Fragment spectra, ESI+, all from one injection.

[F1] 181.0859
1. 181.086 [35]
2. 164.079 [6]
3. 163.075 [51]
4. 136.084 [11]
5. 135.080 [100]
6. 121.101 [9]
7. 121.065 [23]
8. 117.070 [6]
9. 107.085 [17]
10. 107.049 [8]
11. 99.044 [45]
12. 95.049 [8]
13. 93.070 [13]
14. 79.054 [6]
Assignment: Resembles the [M+H]+ spectrum of Phloroglucinol (Oc1cc(O)cc(O)c1, m/z 127.0390); the precursor differs by +C4H6. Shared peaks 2, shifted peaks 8. Formula C10H12O3, [M+H]+. Treat the relationship as a lead only. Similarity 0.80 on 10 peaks. RT = 2.8 min.
Annotated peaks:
  181.086 precursor
  163.075 C10H11O2+ loss of H2O
  121.065 C8H9O+ loss of C2H4O2
  107.085 C8H11+ loss of C2H2O3
  99.044 C5H7O2+ loss of C5H6O

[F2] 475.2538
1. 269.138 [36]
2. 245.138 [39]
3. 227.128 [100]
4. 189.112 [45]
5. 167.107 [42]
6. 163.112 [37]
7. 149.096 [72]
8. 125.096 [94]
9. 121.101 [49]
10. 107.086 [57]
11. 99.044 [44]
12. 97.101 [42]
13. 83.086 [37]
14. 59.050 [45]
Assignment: Tentative composition C23H39O10+. Another ion of the same compound would help confirm this. (p = 0.80). RT = 2.8 min.
Annotated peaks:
  269.138 C14H21O5+
  245.138 C12H21O5+
  227.128 C12H19O4+
  189.112 C9H17O4+
  167.107 C10H15O2+
  163.112 C11H15O+
  107.086 C8H11+
  99.044 C5H7O2+
  97.101 C7H13+
  83.086 C6H11+
  59.050 C3H7O+

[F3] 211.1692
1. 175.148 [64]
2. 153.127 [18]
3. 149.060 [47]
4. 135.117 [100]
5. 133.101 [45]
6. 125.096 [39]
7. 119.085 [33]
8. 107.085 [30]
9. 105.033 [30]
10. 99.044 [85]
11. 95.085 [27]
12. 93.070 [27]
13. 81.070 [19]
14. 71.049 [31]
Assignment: Composition C13H23O2+; not identified further. (p = 1.00). RT = 2.8 min.
Annotated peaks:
  175.148 C13H19+ loss of 2 H2O
  153.127 C10H17O+ loss of C3H6O
  135.117 C10H15+ loss of C3H8O2
  107.085 C8H11+ loss of C5H12O2
  99.044 C5H7O2+ loss of C8H16
  95.085 C7H11+ loss of C6H12O2
  93.070 C7H9+ loss of C6H14O2
  81.070 C6H9+ loss of C7H14O2
  71.049 C4H7O+ loss of C9H16O

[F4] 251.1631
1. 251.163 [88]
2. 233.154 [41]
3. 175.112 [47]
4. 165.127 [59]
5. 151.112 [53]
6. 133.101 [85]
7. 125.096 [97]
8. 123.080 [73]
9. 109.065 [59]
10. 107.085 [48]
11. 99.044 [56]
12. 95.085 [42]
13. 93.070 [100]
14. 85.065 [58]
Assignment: Composition C15H23O3+; not identified further. (p = 1.00). RT = 2.9 min.
Annotated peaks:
  251.163 precursor
  233.154 C15H21O2+ loss of H2O
  175.112 C12H15O+ loss of C3H8O2
  165.127 C11H17O+ loss of C4H6O2
  151.112 C10H15O+ loss of C5H8O2
  109.065 C7H9O+ loss of C8H14O2
  107.085 C8H11+ loss of C7H12O3
  99.044 C5H7O2+ loss of C10H16O
  95.085 C7H11+ loss of C8H12O3
  93.070 C7H9+ loss of C8H14O3
  85.065 C5H9O+ loss of C10H14O2

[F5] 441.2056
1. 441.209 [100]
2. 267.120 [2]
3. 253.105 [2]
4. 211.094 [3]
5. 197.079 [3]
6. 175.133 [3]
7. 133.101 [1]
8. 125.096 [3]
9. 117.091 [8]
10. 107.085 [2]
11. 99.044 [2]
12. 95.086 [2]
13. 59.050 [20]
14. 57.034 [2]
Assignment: C20H34NaO9+; most likely C20H34O9 as [M+Na]+. No structure assigned. (p = 0.97). RT = 2.9 min.
Annotated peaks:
  441.209 precursor
  267.120 C12H20NaO5+ loss of C8H14O4
  253.105 C11H18NaO5+ loss of C9H16O4
  211.094 C9H16NaO4+
  197.079 C8H14NaO4+
  175.133 C9H19O3+
  117.091 C6H13O2+
  107.085 C8H11+
  99.044 C5H7O2+
  95.086 C7H11+
  59.050 C3H7O+
  57.034 C3H5O+

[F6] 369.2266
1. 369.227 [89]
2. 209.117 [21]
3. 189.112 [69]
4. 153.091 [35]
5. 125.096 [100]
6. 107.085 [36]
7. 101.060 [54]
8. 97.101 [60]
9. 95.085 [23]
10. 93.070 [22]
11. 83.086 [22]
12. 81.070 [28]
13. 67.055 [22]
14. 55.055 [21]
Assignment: Composition C20H33O6+; not identified further. (p = 1.00). RT = 2.9 min.
Annotated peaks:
  369.227 precursor
  209.117 C12H17O3+ loss of C8H16O3
  189.112 C9H17O4+ loss of C11H16O2
  153.091 C9H13O2+
  107.085 C8H11+
  101.060 C5H9O2+
  97.101 C7H13+
  95.085 C7H11+
  93.070 C7H9+
  83.086 C6H11+
  81.070 C6H9+
  67.055 C5H7+
  55.055 C4H7+

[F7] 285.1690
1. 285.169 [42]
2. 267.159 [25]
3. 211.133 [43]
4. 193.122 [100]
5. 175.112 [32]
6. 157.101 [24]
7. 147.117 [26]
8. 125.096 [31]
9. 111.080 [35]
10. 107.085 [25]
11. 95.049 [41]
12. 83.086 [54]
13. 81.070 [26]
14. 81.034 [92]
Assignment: Composition C15H25O5+; not identified further. (p = 0.94). RT = 2.9 min.
Annotated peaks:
  285.169 precursor
  267.159 C15H23O4+ loss of H2O
  211.133 C12H19O3+ loss of C3H6O2
  193.122 C12H17O2+ loss of C3H8O3
  175.112 C12H15O+ loss of C3H10O4
  157.101 C12H13+ loss of C3H12O5
  147.117 C11H15+ loss of C4H10O5
  111.080 C7H11O+ loss of C8H14O4
  107.085 C8H11+ loss of C7H14O5
  95.049 C6H7O+ loss of C9H18O4
  83.086 C6H11+
  81.070 C6H9+
  81.034 C5H5O+

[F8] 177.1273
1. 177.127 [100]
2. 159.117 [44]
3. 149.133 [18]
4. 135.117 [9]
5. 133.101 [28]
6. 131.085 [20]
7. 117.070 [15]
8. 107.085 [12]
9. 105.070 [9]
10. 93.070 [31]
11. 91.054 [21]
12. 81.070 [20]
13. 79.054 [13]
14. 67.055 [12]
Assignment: Composition C12H17O+; not identified further. (p = 1.00). RT = 2.9 min.
Annotated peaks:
  177.127 precursor
  159.117 C12H15+ loss of H2O
  149.133 C11H17+ loss of CO
  135.117 C10H15+ loss of C2H2O
  131.085 C10H11+ loss of C2H6O
  117.070 C9H9+ loss of C3H8O
  107.085 C8H11+ loss of C4H6O
  105.070 C8H9+ loss of C4H8O
  93.070 C7H9+ loss of C5H8O
  91.054 C7H7+ loss of C5H10O
  81.070 C6H9+ loss of C6H8O
  79.054 C6H7+ loss of C6H10O
  67.055 C5H7+ loss of C7H10O

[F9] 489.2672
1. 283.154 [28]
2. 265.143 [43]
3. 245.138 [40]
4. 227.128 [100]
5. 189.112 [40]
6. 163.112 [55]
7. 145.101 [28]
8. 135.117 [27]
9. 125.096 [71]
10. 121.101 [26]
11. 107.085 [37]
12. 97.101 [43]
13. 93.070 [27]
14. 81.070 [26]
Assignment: Composition C24H41O10+; not identified further. (p = 0.98). RT = 2.9 min.
Annotated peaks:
  283.154 C15H23O5+
  265.143 C15H21O4+
  245.138 C12H21O5+
  227.128 C12H19O4+
  189.112 C9H17O4+
  163.112 C11H15O+
  145.101 C11H13+
  135.117 C10H15+
  107.085 C8H11+
  97.101 C7H13+
  93.070 C7H9+
  81.070 C6H9+

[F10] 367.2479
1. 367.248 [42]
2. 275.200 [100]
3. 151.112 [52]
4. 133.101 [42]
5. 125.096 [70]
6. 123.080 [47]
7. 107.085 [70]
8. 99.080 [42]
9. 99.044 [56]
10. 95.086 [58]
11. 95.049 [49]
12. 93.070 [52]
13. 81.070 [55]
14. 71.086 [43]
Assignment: Tentative composition C21H35O5+. (p = 0.81). RT = 3.0 min.
Annotated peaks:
  367.248 precursor
  275.200 C18H27O2+ loss of C3H8O3
  151.112 C10H15O+
  107.085 C8H11+
  99.080 C6H11O+
  99.044 C5H7O2+
  95.086 C7H11+
  95.049 C6H7O+
  93.070 C7H9+
  81.070 C6H9+
  71.086 C5H11+

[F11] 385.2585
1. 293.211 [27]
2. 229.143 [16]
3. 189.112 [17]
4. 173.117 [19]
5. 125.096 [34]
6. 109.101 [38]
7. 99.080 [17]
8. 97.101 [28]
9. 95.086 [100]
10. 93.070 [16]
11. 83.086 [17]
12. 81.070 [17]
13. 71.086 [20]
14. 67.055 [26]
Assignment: Tentative composition C21H37O6+. (p = 0.74). RT = 3.0 min.
Annotated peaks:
  293.211 C18H29O3+ loss of C3H8O3
  229.143 C12H21O4+ loss of C9H16O2
  189.112 C9H17O4+ loss of C12H20O2
  173.117 C9H17O3+
  109.101 C8H13+
  99.080 C6H11O+
  97.101 C7H13+
  95.086 C7H11+
  93.070 C7H9+
  83.086 C6H11+
  81.070 C6H9+
  71.086 C5H11+
  67.055 C5H7+

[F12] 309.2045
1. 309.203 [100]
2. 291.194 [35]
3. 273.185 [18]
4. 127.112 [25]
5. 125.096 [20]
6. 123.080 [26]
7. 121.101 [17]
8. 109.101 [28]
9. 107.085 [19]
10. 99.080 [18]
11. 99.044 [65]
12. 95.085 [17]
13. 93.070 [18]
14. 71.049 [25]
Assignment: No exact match. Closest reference: FA 18:3;O2 ([M+H-H2O]+ 293.2111), shifted by +15.9949 (+O). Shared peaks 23, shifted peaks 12. That gives C18H29O4+. The formula is firmer than the structure. RT = 3.0 min.
Annotated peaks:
  309.203 precursor
  291.194 C18H27O3+ loss of H2O
  109.101 C8H13+
  107.085 C8H11+
  99.080 C6H11O+
  99.044 C5H7O2+
  95.085 C7H11+
  93.070 C7H9+
  71.049 C4H7O+

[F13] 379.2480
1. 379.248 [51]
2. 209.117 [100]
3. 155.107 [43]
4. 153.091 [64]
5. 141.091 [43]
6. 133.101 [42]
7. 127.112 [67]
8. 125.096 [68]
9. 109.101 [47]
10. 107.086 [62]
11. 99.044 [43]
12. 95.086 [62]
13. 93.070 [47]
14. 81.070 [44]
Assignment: Composition C22H35O5+; not identified further. (p = 1.00). RT = 3.0 min.
Annotated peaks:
  379.248 precursor
  209.117 C12H17O3+ loss of C10H18O2
  155.107 C9H15O2+
  153.091 C9H13O2+
  141.091 C8H13O2+
  127.112 C8H15O+
  109.101 C8H13+
  107.086 C8H11+
  99.044 C5H7O2+
  95.086 C7H11+
  93.070 C7H9+
  81.070 C6H9+

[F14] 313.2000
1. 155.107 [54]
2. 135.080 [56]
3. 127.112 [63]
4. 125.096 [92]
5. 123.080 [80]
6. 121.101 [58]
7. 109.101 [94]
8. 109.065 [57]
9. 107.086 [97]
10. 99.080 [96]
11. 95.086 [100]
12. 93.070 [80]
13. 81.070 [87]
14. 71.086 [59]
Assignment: Composition C17H29O5+; not identified further. Another ion of the same compound would help confirm this. (p = 0.97). RT = 3.0 min.
Annotated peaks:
  155.107 C9H15O2+ loss of C8H14O3
  127.112 C8H15O+ loss of C9H14O4
  109.101 C8H13+
  109.065 C7H9O+
  107.086 C8H11+
  99.080 C6H11O+
  95.086 C7H11+
  93.070 C7H9+
  81.070 C6H9+
  71.086 C5H11+

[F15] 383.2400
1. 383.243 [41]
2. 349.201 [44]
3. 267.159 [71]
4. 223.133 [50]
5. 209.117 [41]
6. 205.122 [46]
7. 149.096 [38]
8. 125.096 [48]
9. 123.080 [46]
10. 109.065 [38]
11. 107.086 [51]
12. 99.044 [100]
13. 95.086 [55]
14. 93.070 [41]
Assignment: Composition C21H35O6+; not identified further. Another ion of the same compound would help confirm this. (p = 0.92). RT = 3.0 min.
Annotated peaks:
  383.243 precursor
  349.201 C20H29O5+ loss of CH6O
  267.159 C15H23O4+ loss of C6H12O2
  223.133 C13H19O3+ loss of C8H16O3
  209.117 C12H17O3+ loss of C9H18O3
  205.122 C13H17O2+ loss of C8H18O4
  109.065 C7H9O+
  107.086 C8H11+
  99.044 C5H7O2+
  95.086 C7H11+
  93.070 C7H9+

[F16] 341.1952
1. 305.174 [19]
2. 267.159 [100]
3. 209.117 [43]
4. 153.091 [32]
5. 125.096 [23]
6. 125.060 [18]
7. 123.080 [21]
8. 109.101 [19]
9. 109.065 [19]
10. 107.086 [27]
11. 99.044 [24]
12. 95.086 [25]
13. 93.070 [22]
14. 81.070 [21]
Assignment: Composition C18H29O6+; not identified further. (p = 0.96). RT = 3.0 min.
Annotated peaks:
  305.174 C18H25O4+ loss of 2 H2O
  267.159 C15H23O4+ loss of C3H6O2
  209.117 C12H17O3+ loss of C6H12O3
  153.091 C9H13O2+ loss of C9H16O4
  125.060 C7H9O2+
  109.101 C8H13+
  109.065 C7H9O+
  107.086 C8H11+
  99.044 C5H7O2+
  95.086 C7H11+
  93.070 C7H9+
  81.070 C6H9+

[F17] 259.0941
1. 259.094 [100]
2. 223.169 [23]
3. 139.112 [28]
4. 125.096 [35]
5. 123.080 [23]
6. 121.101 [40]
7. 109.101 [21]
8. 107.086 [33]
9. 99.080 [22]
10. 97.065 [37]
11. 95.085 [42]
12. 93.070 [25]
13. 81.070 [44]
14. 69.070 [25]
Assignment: C13H16NaO4+; most likely C13H16O4 as [M+Na]+. No structure assigned. (p = 0.90). RT = 3.0 min.
Annotated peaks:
  259.094 precursor
  139.112 C9H15O+ loss of C4HNaO3
  109.101 C8H13+ loss of C5H3NaO4
  107.086 C8H11+ loss of C5H5NaO4
  99.080 C6H11O+ loss of C7H5NaO3
  97.065 C6H9O+ loss of C7H7NaO3
  95.085 C7H11+ loss of C6H5NaO4
  93.070 C7H9+ loss of C6H7NaO4
  81.070 C6H9+ loss of C7H7NaO4
  69.070 C5H9+ loss of C8H7NaO4

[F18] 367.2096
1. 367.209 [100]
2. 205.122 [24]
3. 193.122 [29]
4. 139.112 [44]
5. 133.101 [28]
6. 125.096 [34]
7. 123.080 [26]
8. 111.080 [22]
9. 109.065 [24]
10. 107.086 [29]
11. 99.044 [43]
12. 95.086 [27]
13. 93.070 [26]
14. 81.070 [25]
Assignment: C18H32NaO6+; most likely C18H32O6 as [M+Na]+. No structure assigned. Another ion of the same compound would help confirm this. (p = 0.93). RT = 3.1 min.
Annotated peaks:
  367.209 precursor
  193.122 C12H17O2+ loss of C6H15NaO4
  139.112 C9H15O+
  111.080 C7H11O+
  109.065 C7H9O+
  107.086 C8H11+
  99.044 C5H7O2+
  95.086 C7H11+
  93.070 C7H9+
  81.070 C6H9+

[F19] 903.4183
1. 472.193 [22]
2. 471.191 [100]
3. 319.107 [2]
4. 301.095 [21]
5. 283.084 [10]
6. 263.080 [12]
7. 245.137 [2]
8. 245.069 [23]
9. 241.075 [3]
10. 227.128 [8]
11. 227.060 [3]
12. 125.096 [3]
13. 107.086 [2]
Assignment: Unassigned. RT = 3.1 min

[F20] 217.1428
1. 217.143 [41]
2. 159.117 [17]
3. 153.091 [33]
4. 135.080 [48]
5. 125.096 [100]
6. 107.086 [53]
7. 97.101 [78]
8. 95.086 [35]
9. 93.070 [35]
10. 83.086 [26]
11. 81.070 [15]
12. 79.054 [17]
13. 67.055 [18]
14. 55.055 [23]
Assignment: Composition C11H21O4+; not identified further. (p = 1.00). RT = 3.1 min.
Annotated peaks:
  217.143 precursor
  153.091 C9H13O2+ loss of C2H8O2
  107.086 C8H11+ loss of C3H10O4
  97.101 C7H13+ loss of C4H8O4
  95.086 C7H11+ loss of C4H10O4
  93.070 C7H9+ loss of C4H12O4
  83.086 C6H11+ loss of C5H10O4
  81.070 C6H9+ loss of C5H12O4
  79.054 C6H7+ loss of C5H14O4
  67.055 C5H7+ loss of C6H14O4
  55.055 C4H7+ loss of C7H14O4

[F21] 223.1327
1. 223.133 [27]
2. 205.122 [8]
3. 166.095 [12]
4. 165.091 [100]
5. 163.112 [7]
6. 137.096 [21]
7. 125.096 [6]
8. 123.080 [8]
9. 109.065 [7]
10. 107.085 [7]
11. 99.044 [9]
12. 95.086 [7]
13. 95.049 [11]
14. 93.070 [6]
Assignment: Composition C13H19O3+; not identified further. (p = 1.00). RT = 3.1 min.
Annotated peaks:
  223.133 precursor
  205.122 C13H17O2+ loss of H2O
  165.091 C10H13O2+ loss of C3H6O
  163.112 C11H15O+ loss of C2H4O2
  137.096 C9H13O+ loss of C4H6O2
  109.065 C7H9O+ loss of C6H10O2
  107.085 C8H11+ loss of C5H8O3
  99.044 C5H7O2+ loss of C8H12O
  95.086 C7H11+ loss of C6H8O3
  95.049 C6H7O+ loss of C7H12O2
  93.070 C7H9+ loss of C6H10O3

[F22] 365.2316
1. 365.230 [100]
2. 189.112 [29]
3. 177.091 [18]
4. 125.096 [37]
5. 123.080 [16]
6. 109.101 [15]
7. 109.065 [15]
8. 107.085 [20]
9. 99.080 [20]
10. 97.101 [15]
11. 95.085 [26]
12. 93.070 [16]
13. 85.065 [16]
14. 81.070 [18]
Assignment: Tentative composition C21H33O5+. (p = 0.77). RT = 3.1 min.
Annotated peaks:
  365.230 precursor
  189.112 C9H17O4+ loss of C12H16O
  177.091 C11H13O2+ loss of C10H20O3
  109.101 C8H13+
  109.065 C7H9O+
  107.085 C8H11+
  99.080 C6H11O+
  97.101 C7H13+
  95.085 C7H11+
  93.070 C7H9+
  85.065 C5H9O+
  81.070 C6H9+

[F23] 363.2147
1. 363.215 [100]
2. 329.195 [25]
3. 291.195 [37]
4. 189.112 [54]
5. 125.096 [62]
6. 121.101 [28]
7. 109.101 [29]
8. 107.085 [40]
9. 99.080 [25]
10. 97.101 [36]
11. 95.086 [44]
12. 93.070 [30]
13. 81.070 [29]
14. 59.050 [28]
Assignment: Composition C21H31O5+; not identified further. (p = 0.99). RT = 3.1 min.
Annotated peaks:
  363.215 precursor
  291.195 C18H27O3+ loss of C3H4O2
  189.112 C9H17O4+ loss of C12H14O
  109.101 C8H13+
  107.085 C8H11+
  99.080 C6H11O+
  97.101 C7H13+
  95.086 C7H11+
  93.070 C7H9+
  81.070 C6H9+
  59.050 C3H7O+

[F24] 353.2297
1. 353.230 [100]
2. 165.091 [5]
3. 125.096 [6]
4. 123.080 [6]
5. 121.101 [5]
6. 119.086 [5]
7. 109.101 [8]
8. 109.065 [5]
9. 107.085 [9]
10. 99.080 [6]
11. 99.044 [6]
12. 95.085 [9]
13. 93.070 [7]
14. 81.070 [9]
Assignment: Composition C20H33O5+; not identified further. (p = 0.98). RT = 3.1 min.
Annotated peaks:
  353.230 precursor
  165.091 C10H13O2+ loss of C10H20O3
  119.086 C9H11+
  109.101 C8H13+
  109.065 C7H9O+
  107.085 C8H11+
  99.080 C6H11O+
  99.044 C5H7O2+
  95.085 C7H11+
  93.070 C7H9+
  81.070 C6H9+

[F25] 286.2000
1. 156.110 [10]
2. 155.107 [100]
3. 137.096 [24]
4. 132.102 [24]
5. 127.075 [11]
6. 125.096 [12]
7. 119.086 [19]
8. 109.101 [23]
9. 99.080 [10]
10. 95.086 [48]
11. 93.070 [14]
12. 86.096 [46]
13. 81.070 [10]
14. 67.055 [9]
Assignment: Composition C15H28NO4+; not identified further. Class: Carboxylic acids and derivatives. (p = 1.00). RT = 3.2 min.
Annotated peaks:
  155.107 C9H15O2+ loss of C6H13NO2
  137.096 C9H13O+ loss of C6H15NO3
  132.102 C6H14NO2+ loss of C9H14O2
  127.075 C7H11O2+ loss of C8H17NO2
  119.086 C9H11+ loss of C6H17NO4
  109.101 C8H13+ loss of C7H15NO4
  99.080 C6H11O+ loss of C9H17NO3
  95.086 C7H11+ loss of C8H17NO4
  93.070 C7H9+ loss of C8H19NO4
  86.096 C5H12N+
  81.070 C6H9+
  67.055 C5H7+

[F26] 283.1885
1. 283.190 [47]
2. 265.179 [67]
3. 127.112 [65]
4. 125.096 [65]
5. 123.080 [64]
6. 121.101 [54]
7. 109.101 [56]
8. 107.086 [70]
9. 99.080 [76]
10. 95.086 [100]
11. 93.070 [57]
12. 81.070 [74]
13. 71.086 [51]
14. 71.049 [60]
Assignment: Composition C16H27O4+; not identified further. (p = 0.99). RT = 3.2 min.
Annotated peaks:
  283.190 precursor
  265.179 C16H25O3+ loss of H2O
  127.112 C8H15O+ loss of C8H12O3
  109.101 C8H13+ loss of C8H14O4
  107.086 C8H11+ loss of C8H16O4
  99.080 C6H11O+ loss of C10H16O3
  95.086 C7H11+ loss of C9H16O4
  93.070 C7H9+ loss of C9H18O4
  81.070 C6H9+
  71.086 C5H11+
  71.049 C4H7O+

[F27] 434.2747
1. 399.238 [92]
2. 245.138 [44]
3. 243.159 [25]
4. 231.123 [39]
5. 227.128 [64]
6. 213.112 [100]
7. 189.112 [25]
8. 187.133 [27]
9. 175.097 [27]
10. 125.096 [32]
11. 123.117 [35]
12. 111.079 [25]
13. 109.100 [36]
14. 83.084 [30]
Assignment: C21H40NO8+; most likely C21H36O8 as [M+NH4]+. No structure assigned. (p = 0.99). RT = 3.2 min.
Annotated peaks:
  399.238 C21H35O7+ loss of H2O + NH3
  245.138 C12H21O5+ loss of C9H19NO3
  243.159 C13H23O4+ loss of C8H17NO4
  231.123 C11H19O5+
  227.128 C12H19O4+
  213.112 C11H17O4+
  189.112 C9H17O4+
  187.133 C10H19O3+
  175.097 C8H15O4+
  123.117 C9H15+

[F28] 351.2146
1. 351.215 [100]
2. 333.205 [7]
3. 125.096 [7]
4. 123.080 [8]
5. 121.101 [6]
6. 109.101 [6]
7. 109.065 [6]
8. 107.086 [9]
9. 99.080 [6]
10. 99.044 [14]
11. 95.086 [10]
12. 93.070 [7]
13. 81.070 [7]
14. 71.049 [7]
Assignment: C18H32NaO5+; most likely C18H32O5 as [M+Na]+. No structure assigned. Another ion of the same compound would help confirm this. (p = 0.90). RT = 3.2 min.
Annotated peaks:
  351.215 precursor
  333.205 C18H30NaO4+ loss of H2O
  109.101 C8H13+
  109.065 C7H9O+
  107.086 C8H11+
  99.080 C6H11O+
  99.044 C5H7O2+
  95.086 C7H11+
  93.070 C7H9+
  81.070 C6H9+
  71.049 C4H7O+

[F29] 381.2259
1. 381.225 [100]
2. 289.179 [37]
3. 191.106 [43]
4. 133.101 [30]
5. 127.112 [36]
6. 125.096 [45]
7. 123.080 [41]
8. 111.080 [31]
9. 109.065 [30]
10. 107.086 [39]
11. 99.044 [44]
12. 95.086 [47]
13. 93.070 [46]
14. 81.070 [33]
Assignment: Tentative composition C21H33O6+. (p = 0.64). RT = 3.2 min.
Annotated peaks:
  381.225 precursor
  289.179 C18H25O3+ loss of C3H8O3
  191.106 C12H15O2+ loss of C9H18O4
  127.112 C8H15O+
  111.080 C7H11O+
  109.065 C7H9O+
  107.086 C8H11+
  99.044 C5H7O2+
  95.086 C7H11+
  93.070 C7H9+
  81.070 C6H9+

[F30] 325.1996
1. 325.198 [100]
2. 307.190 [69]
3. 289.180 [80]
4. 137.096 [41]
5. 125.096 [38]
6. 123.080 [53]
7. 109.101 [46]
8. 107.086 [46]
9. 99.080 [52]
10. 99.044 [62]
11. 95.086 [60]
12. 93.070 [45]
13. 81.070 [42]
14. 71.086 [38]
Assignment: No annotation. RT = 3.2 min

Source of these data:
Organism: Homo sapiens
Instrument: Q Exactive
This injection: material: oral cavity swab; method: C18 reverse phase, positive ESI, Q Exactive; time: day 8; extract: ethanol-water (9:1)
Repository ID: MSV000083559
